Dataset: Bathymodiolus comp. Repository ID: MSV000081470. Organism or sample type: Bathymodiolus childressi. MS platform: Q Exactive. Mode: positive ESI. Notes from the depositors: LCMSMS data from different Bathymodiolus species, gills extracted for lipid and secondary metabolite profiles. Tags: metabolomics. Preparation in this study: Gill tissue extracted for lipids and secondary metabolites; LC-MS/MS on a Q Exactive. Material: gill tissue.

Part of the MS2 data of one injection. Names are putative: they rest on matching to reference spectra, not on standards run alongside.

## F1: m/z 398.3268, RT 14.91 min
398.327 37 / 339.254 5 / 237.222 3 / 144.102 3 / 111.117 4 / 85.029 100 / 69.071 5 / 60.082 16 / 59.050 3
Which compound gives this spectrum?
[M+H]+ of CAR 16:1, C23H43NO4 (rule-based lipid annotation).
Peak assignments: m/z 398.327 C23H44NO4+ (precursor); m/z 339.254 C20H35O4+; m/z 85.029 C4H5O2+; m/z 69.071 C5H9+; m/z 60.082 C3H10N+

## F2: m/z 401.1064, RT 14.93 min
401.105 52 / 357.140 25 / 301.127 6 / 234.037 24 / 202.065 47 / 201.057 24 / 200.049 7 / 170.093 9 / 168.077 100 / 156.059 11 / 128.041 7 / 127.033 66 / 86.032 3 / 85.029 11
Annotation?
Ion C14H21N6O4S2+, likely [M+H]+ of C14H20N6O4S2; structure open.
Peak assignments: m/z 401.105 C14H21N6O4S2+ (precursor); m/z 301.127 C11H21N6S2+; m/z 234.037 C7H12N3O2S2+; m/z 202.065 C7H12N3O2S+; m/z 200.049 C7H10N3O2S+; m/z 170.093 C7H12N3O2+; m/z 168.077 C7H10N3O2+; m/z 156.059 C6H10N3S+; m/z 127.033 C5H7N2S+; m/z 85.029 C4H5O2+
Ranked candidates for C14H20N6O4S2 [M+H]+: ovothiol A disulfide, Cn1cnc(SSc2ncn(C)c2CC(N)C(=O)O)c1CC(N)C(=O)O 0.44; Cn1cnc(CC(N)C(=O)O)c1SSc1c(CC(N)C(=O)O)ncn1C 0.14; not listed 0.42

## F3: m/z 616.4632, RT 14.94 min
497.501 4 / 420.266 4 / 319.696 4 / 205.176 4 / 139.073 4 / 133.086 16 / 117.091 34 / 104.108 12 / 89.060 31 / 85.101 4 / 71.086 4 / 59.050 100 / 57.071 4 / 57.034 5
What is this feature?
PPG (10), CC(O)COC(C)COC(C)COC(C)COC(C)COC(C)COC(C)COC(C)COC(C)COC(C)CO or a close isomer (C30H62O11, [M+NH4]+). Likely class: Organooxygen compounds.
Peak assignments: m/z 133.086 C6H13O3+; m/z 117.091 C6H13O2+; m/z 89.060 C4H9O2+; m/z 59.050 C3H7O+; m/z 57.071 C4H9+; m/z 57.034 C3H5O+
Ranked candidates for C30H62O11 [M+NH4]+: PPG (10), CC(O)COC(C)COC(C)COC(C)COC(C)COC(C)COC(C)COC(C)COC(C)COC(C)CO 0.34; not listed 0.66

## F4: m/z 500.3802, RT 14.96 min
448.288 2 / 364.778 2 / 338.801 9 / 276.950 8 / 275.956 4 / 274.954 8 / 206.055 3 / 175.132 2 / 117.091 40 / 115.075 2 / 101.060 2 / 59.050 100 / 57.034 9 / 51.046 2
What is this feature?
PPG (8), CC(O)COC(C)COC(C)COC(C)COC(C)COC(C)COC(C)COC(C)CO or a close isomer (C24H50O9, [M+NH4]+).
Peak assignments: m/z 117.091 C6H13O2+; m/z 59.050 C3H7O+; m/z 57.034 C3H5O+
Ranked candidates for C24H50O9 [M+NH4]+: PPG (8), CC(O)COC(C)COC(C)COC(C)COC(C)COC(C)COC(C)COC(C)CO 0.40; CC(O)COC(C)COC(C)COC(C)COCC(C)OCC(C)OCC(C)OCC(C)O 0.10; not listed 0.50

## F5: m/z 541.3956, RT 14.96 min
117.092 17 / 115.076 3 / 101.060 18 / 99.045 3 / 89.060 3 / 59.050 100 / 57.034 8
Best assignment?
[M+H]+ of PPG (9) (C27H56O10); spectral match. CC(O)COC(C)COC(C)COC(C)COC(C)COC(C)COC(C)COC(C)COC(C)CO Regioisomers cannot be ruled out by MS2.
Peak assignments: m/z 117.092 C6H13O2+; m/z 115.076 C6H11O2+; m/z 59.050 C3H7O+; m/z 57.034 C3H5O+

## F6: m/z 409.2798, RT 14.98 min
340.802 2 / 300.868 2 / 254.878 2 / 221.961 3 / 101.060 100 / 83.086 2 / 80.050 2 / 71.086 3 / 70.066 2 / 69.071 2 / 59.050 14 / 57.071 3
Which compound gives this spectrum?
The ion is C20H41O8+.
Peak assignments: m/z 101.060 C5H9O2+; m/z 59.050 C3H7O+
Ranked candidates for C20H40O8 [M+H]+: CC(=O)OCC(C)OCC(C)OCC(C)OCC(C)OCC(C)OCC(C)O (in silico) 0.11; CC(=O)OC(C)COC(C)COC(C)COC(C)COC(C)COC(C)CO (in silico) 0.08; not listed 0.81

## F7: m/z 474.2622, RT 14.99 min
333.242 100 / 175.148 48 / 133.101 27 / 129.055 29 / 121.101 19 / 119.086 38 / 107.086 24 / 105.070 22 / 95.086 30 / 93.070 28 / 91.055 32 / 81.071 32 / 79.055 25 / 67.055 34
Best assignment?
Level 3: LPE 18:4 | C23H40NO7P | [M+H]+. Double-bond position and branching are not determined.
Peak assignments: m/z 333.242 C21H33O3+; m/z 175.148 C13H19+; m/z 133.101 C10H13+; m/z 129.055 C6H9O3+; m/z 121.101 C9H13+; m/z 119.086 C9H11+; m/z 107.086 C8H11+; m/z 105.070 C8H9+; m/z 95.086 C7H11+; m/z 93.070 C7H9+; m/z 91.055 C7H7+; m/z 81.071 C6H9+; m/z 79.055 C6H7+; m/z 67.055 C5H7+

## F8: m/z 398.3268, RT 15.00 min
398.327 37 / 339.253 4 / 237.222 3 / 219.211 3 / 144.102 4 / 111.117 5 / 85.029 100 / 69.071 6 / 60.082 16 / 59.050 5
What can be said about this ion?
Level 3: CAR 16:1 | C23H43NO4 | [M+H]+.
Peak assignments: m/z 398.327 C23H44NO4+ (precursor); m/z 339.253 C20H35O4+; m/z 111.117 C8H15+; m/z 85.029 C4H5O2+; m/z 69.071 C5H9+; m/z 60.082 C3H10N+; m/z 59.050 C3H7O+

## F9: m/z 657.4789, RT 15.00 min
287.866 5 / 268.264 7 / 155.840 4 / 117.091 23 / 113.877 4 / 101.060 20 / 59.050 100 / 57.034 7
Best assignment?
Best structure, with high confidence: PPG (11), CC(O)COC(C)COC(C)COC(C)COC(C)COC(C)COC(C)COC(C)COC(C)COC(C)COC(C)CO (C33H68O12, [M+H]+). Likely class: Organooxygen compounds.
Peak assignments: m/z 117.091 C6H13O2+; m/z 101.060 C5H9O2+; m/z 59.050 C3H7O+; m/z 57.034 C3H5O+
Ranked candidates for C33H68O12 [M+H]+: PPG (11), CC(O)COC(C)COC(C)COC(C)COC(C)COC(C)COC(C)COC(C)COC(C)COC(C)COC(C)CO 0.91; not listed 0.09

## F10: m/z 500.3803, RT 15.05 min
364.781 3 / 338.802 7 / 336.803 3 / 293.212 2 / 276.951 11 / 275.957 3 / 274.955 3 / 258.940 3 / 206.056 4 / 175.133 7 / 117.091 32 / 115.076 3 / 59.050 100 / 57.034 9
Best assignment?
PPG (8), CC(O)COC(C)COC(C)COC(C)COC(C)COC(C)COC(C)COC(C)CO or a close isomer (C24H50O9, [M+NH4]+).
Peak assignments: m/z 175.133 C9H19O3+; m/z 117.091 C6H13O2+; m/z 59.050 C3H7O+; m/z 57.034 C3H5O+
Ranked candidates for C24H50O9 [M+NH4]+: PPG (8), CC(O)COC(C)COC(C)COC(C)COC(C)COC(C)COC(C)COC(C)CO 0.40; CC(O)COC(C)COC(C)COC(C)COCC(C)OCC(C)OCC(C)OCC(C)O 0.10; not listed 0.50

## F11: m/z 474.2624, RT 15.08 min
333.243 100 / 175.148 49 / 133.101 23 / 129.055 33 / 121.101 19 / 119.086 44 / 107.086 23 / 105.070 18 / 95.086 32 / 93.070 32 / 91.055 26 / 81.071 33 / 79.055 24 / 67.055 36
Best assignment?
Level 3: LPE 18:4 | C23H40NO7P | [M+H]+.
Peak assignments: m/z 333.243 C21H33O3+; m/z 175.148 C13H19+; m/z 133.101 C10H13+; m/z 129.055 C6H9O3+; m/z 121.101 C9H13+; m/z 119.086 C9H11+; m/z 107.086 C8H11+; m/z 105.070 C8H9+; m/z 95.086 C7H11+; m/z 93.070 C7H9+; m/z 91.055 C7H7+; m/z 81.071 C6H9+; m/z 79.055 C6H7+; m/z 67.055 C5H7+

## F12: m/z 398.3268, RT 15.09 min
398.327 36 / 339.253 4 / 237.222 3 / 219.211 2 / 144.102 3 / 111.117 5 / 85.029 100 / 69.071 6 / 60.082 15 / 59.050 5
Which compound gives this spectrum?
Level 3: CAR 16:1 | C23H43NO4 | [M+H]+. The chain is known only by its carbons and double bonds.
Peak assignments: m/z 398.327 C23H44NO4+ (precursor); m/z 111.117 C8H15+; m/z 85.029 C4H5O2+; m/z 69.071 C5H9+; m/z 60.082 C3H10N+; m/z 59.050 C3H7O+

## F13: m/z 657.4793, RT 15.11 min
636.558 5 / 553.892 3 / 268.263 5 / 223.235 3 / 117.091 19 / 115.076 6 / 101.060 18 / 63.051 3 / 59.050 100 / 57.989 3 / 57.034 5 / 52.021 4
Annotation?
Best structure, with high confidence: PPG (11), CC(O)COC(C)COC(C)COC(C)COC(C)COC(C)COC(C)COC(C)COC(C)COC(C)COC(C)CO (C33H68O12, [M+H]+).
Peak assignments: m/z 117.091 C6H13O2+; m/z 115.076 C6H11O2+; m/z 101.060 C5H9O2+; m/z 59.050 C3H7O+; m/z 57.034 C3H5O+
Ranked candidates for C33H68O12 [M+H]+: PPG (11), CC(O)COC(C)COC(C)COC(C)COC(C)COC(C)COC(C)COC(C)COC(C)COC(C)COC(C)CO 0.90; not listed 0.10

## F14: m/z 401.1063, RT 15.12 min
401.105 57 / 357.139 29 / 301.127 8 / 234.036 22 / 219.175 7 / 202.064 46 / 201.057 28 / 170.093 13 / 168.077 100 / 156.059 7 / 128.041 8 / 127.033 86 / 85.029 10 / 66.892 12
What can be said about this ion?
Ion C14H21N6O4S2+, likely [M+H]+ of C14H20N6O4S2; structure open.
Peak assignments: m/z 401.105 C14H21N6O4S2+ (precursor); m/z 301.127 C11H21N6S2+; m/z 202.064 C7H12N3O2S+; m/z 170.093 C7H12N3O2+; m/z 168.077 C7H10N3O2+; m/z 156.059 C6H10N3S+; m/z 127.033 C5H7N2S+; m/z 85.029 C4H5O2+
Ranked candidates for C14H20N6O4S2 [M+H]+: ovothiol A disulfide, Cn1cnc(SSc2ncn(C)c2CC(N)C(=O)O)c1CC(N)C(=O)O 0.44; Cn1cnc(CC(N)C(=O)O)c1SSc1c(CC(N)C(=O)O)ncn1C 0.14; not listed 0.42

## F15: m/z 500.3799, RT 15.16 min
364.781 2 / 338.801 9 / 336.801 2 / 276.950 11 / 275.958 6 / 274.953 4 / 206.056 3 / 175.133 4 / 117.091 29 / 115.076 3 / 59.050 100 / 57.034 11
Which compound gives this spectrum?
PPG (8), CC(O)COC(C)COC(C)COC(C)COC(C)COC(C)COC(C)COC(C)CO or a close isomer (C24H50O9, [M+NH4]+). Likely class: Organooxygen compounds.
Peak assignments: m/z 117.091 C6H13O2+; m/z 59.050 C3H7O+; m/z 57.034 C3H5O+
Ranked candidates for C24H50O9 [M+NH4]+: PPG (8), CC(O)COC(C)COC(C)COC(C)COC(C)COC(C)COC(C)COC(C)CO 0.40; CC(O)COC(C)COC(C)COC(C)COCC(C)OCC(C)OCC(C)OCC(C)O 0.10; not listed 0.50

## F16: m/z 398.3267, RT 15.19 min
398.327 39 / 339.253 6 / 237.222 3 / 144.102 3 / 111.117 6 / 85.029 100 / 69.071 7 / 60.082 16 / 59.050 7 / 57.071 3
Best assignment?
Fragments are those of a acylcarnitine. Mass fits CAR 16:1, C23H43NO4, as [M+H]+.
Peak assignments: m/z 398.327 C23H44NO4+ (precursor); m/z 111.117 C8H15+; m/z 85.029 C4H5O2+; m/z 69.071 C5H9+; m/z 60.082 C3H10N+; m/z 59.050 C3H7O+

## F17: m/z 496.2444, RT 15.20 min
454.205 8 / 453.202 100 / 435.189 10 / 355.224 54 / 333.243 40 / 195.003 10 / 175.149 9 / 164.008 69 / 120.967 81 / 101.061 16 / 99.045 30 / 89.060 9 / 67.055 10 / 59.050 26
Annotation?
The ion is C23H40NNaO7P+. Likely class: Glycerophospholipids.
Peak assignments: m/z 453.202 C21H35NaO7P+; m/z 333.243 C21H33O3+; m/z 195.003 C3H9NaO6P+; m/z 175.149 C13H19+; m/z 164.008 C2H8NNaO4P+; m/z 101.061 C5H9O2+; m/z 99.045 C5H7O2+; m/z 89.060 C4H9O2+; m/z 67.055 C5H7+; m/z 59.050 C3H7O+

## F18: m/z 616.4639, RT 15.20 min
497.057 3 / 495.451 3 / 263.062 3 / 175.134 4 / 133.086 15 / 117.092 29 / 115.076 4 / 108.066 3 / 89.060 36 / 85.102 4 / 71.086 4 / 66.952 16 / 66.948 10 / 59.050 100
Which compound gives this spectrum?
PPG (10), CC(O)COC(C)COC(C)COC(C)COC(C)COC(C)COC(C)COC(C)COC(C)COC(C)CO or a close isomer (C30H62O11, [M+NH4]+).
Peak assignments: m/z 133.086 C6H13O3+; m/z 117.092 C6H13O2+; m/z 89.060 C4H9O2+; m/z 85.102 C6H13+; m/z 71.086 C5H11+; m/z 59.050 C3H7O+
Ranked candidates for C30H62O11 [M+NH4]+: PPG (10), CC(O)COC(C)COC(C)COC(C)COC(C)COC(C)COC(C)COC(C)COC(C)COC(C)CO 0.34; not listed 0.66

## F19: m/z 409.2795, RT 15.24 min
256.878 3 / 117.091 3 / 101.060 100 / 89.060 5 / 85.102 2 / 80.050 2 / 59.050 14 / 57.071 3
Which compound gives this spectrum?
The ion is C20H41O8+.
Peak assignments: m/z 101.060 C5H9O2+; m/z 89.060 C4H9O2+; m/z 59.050 C3H7O+
Ranked candidates for C20H40O8 [M+H]+: CC(=O)OCC(C)OCC(C)OCC(C)OCC(C)OCC(C)OCC(C)O (in silico) 0.11; CC(=O)OC(C)COC(C)COC(C)COC(C)COC(C)COC(C)CO (in silico) 0.08; not listed 0.81

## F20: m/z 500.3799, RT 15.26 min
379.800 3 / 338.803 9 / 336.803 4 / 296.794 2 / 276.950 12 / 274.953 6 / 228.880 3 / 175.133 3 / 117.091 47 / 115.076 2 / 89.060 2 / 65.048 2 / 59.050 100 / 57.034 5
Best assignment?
PPG (8), CC(O)COC(C)COC(C)COC(C)COC(C)COC(C)COC(C)COC(C)CO or a close isomer (C24H50O9, [M+NH4]+).
Peak assignments: m/z 117.091 C6H13O2+; m/z 59.050 C3H7O+; m/z 57.034 C3H5O+
Ranked candidates for C24H50O9 [M+NH4]+: PPG (8), CC(O)COC(C)COC(C)COC(C)COC(C)COC(C)COC(C)COC(C)CO 0.40; CC(O)COC(C)COC(C)COC(C)COCC(C)OCC(C)OCC(C)OCC(C)O 0.10; not listed 0.50

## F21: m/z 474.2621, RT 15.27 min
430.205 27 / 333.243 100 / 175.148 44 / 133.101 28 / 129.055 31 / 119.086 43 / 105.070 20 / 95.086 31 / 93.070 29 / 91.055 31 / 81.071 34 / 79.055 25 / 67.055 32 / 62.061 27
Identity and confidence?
lysophosphatidylethanolamine; LPE 18:4; C23H40NO7P; [M+H]+.
Peak assignments: m/z 333.243 C21H33O3+; m/z 175.148 C13H19+; m/z 133.101 C10H13+; m/z 129.055 C6H9O3+; m/z 119.086 C9H11+; m/z 105.070 C8H9+; m/z 95.086 C7H11+; m/z 93.070 C7H9+; m/z 91.055 C7H7+; m/z 81.071 C6H9+; m/z 79.055 C6H7+; m/z 67.055 C5H7+; m/z 62.061 C2H8NO+

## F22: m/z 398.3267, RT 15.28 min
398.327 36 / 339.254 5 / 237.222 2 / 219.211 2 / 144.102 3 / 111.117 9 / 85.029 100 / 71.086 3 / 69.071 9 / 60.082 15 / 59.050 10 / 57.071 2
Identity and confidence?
acylcarnitine; CAR 16:1; C23H43NO4; [M+H]+. Double-bond position and branching are not determined.
Peak assignments: m/z 398.327 C23H44NO4+ (precursor); m/z 339.254 C20H35O4+; m/z 111.117 C8H15+; m/z 85.029 C4H5O2+; m/z 69.071 C5H9+; m/z 60.082 C3H10N+; m/z 59.050 C3H7O+

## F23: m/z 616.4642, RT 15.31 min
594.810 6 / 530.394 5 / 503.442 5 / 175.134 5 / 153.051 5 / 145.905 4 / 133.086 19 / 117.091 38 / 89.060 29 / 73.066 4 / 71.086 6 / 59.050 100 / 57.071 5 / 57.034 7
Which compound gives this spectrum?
PPG (10), CC(O)COC(C)COC(C)COC(C)COC(C)COC(C)COC(C)COC(C)COC(C)COC(C)CO or a close isomer (C30H62O11, [M+NH4]+). Likely class: Organooxygen compounds.
Peak assignments: m/z 175.134 C9H19O3+; m/z 133.086 C6H13O3+; m/z 117.091 C6H13O2+; m/z 89.060 C4H9O2+; m/z 73.066 C4H9O+; m/z 71.086 C5H11+; m/z 59.050 C3H7O+; m/z 57.071 C4H9+; m/z 57.034 C3H5O+
Ranked candidates for C30H62O11 [M+NH4]+: PPG (10), CC(O)COC(C)COC(C)COC(C)COC(C)COC(C)COC(C)COC(C)COC(C)COC(C)CO 0.34; not listed 0.66

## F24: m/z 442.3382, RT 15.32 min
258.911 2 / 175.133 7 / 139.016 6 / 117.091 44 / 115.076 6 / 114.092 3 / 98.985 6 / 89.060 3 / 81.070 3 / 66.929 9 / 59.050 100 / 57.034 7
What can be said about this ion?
PPG (7), CC(O)COC(C)COC(C)COC(C)COC(C)COC(C)COC(C)CO or a close isomer (C21H44O8, [M+NH4]+).
Peak assignments: m/z 175.133 C9H19O3+; m/z 117.091 C6H13O2+; m/z 115.076 C6H11O2+; m/z 59.050 C3H7O+; m/z 57.034 C3H5O+
Ranked candidates for C21H44O8 [M+NH4]+: PPG (7), CC(O)COC(C)COC(C)COC(C)COC(C)COC(C)COC(C)CO 0.33; CC(O)COCC(C)OCC(C)OCC(C)OCC(C)OCC(C)OCC(C)O 0.06; not listed 0.61

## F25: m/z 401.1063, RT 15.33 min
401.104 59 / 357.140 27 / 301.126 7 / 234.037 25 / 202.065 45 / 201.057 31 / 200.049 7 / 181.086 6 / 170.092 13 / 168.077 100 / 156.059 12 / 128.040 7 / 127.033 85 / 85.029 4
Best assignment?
Ion C14H21N6O4S2+, likely [M+H]+ of C14H20N6O4S2; structure open. Likely class: Carboxylic acids and derivatives.
Peak assignments: m/z 401.104 C14H21N6O4S2+ (precursor); m/z 234.037 C7H12N3O2S2+; m/z 202.065 C7H12N3O2S+; m/z 200.049 C7H10N3O2S+; m/z 181.086 C10H13O3+; m/z 170.092 C7H12N3O2+; m/z 168.077 C7H10N3O2+; m/z 156.059 C6H10N3S+; m/z 127.033 C5H7N2S+
Ranked candidates for C14H20N6O4S2 [M+H]+: ovothiol A disulfide, Cn1cnc(SSc2ncn(C)c2CC(N)C(=O)O)c1CC(N)C(=O)O 0.44; Cn1cnc(CC(N)C(=O)O)c1SSc1c(CC(N)C(=O)O)ncn1C 0.14; not listed 0.42

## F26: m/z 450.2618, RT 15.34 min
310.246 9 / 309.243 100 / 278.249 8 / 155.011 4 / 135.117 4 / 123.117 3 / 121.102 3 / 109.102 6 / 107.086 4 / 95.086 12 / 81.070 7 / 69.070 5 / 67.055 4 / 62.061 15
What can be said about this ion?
LPE 16:2, C21H40NO7P, [M+H]+; lysophosphatidylethanolamine by its class-specific fragments.
Peak assignments: m/z 309.243 C19H33O3+; m/z 278.249 C18H32NO+; m/z 155.011 C3H8O5P+; m/z 135.117 C10H15+; m/z 109.102 C8H13+; m/z 95.086 C7H11+; m/z 81.070 C6H9+; m/z 69.070 C5H9+; m/z 62.061 C2H8NO+

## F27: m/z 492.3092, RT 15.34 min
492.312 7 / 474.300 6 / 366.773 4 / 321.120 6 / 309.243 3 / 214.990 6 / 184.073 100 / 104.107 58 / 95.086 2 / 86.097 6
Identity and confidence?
lysophosphatidylcholine; LPC 16:2; C24H46NO7P; [M+H]+.
Peak assignments: m/z 492.312 C24H47NO7P+ (precursor); m/z 474.300 C24H45NO6P+; m/z 184.073 C5H15NO4P+; m/z 104.107 C5H14NO+; m/z 86.097 C5H12N+

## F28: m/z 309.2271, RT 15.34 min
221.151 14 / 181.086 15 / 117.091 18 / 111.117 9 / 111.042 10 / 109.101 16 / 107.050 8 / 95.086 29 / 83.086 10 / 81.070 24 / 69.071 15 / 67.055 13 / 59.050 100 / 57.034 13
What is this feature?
Ion C15H33O6+, likely [M+H]+ of C15H32O6; structure open.
Peak assignments: m/z 117.091 C6H13O2+; m/z 111.117 C8H15+; m/z 109.101 C8H13+; m/z 107.050 C7H7O+; m/z 95.086 C7H11+; m/z 83.086 C6H11+; m/z 81.070 C6H9+; m/z 69.071 C5H9+; m/z 67.055 C5H7+; m/z 59.050 C3H7O+; m/z 57.034 C3H5O+

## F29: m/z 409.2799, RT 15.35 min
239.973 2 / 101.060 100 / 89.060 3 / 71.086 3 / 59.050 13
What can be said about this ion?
The ion is C20H41O8+.
Peak assignments: m/z 101.060 C5H9O2+; m/z 59.050 C3H7O+
Ranked candidates for C20H40O8 [M+H]+: CC(=O)OCC(C)OCC(C)OCC(C)OCC(C)OCC(C)OCC(C)O (in silico) 0.11; CC(=O)OC(C)COC(C)COC(C)COC(C)COC(C)COC(C)CO (in silico) 0.08; not listed 0.81

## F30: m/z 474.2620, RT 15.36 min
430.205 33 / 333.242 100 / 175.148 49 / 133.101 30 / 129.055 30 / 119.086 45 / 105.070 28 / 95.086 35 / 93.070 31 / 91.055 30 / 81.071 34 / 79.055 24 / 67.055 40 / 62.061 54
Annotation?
Lipid: LPE 18:4 (C23H40NO7P, [M+H]+).
Peak assignments: m/z 175.148 C13H19+; m/z 133.101 C10H13+; m/z 129.055 C6H9O3+; m/z 119.086 C9H11+; m/z 105.070 C8H9+; m/z 95.086 C7H11+; m/z 93.070 C7H9+; m/z 91.055 C7H7+; m/z 81.071 C6H9+; m/z 79.055 C6H7+; m/z 67.055 C5H7+; m/z 62.061 C2H8NO+
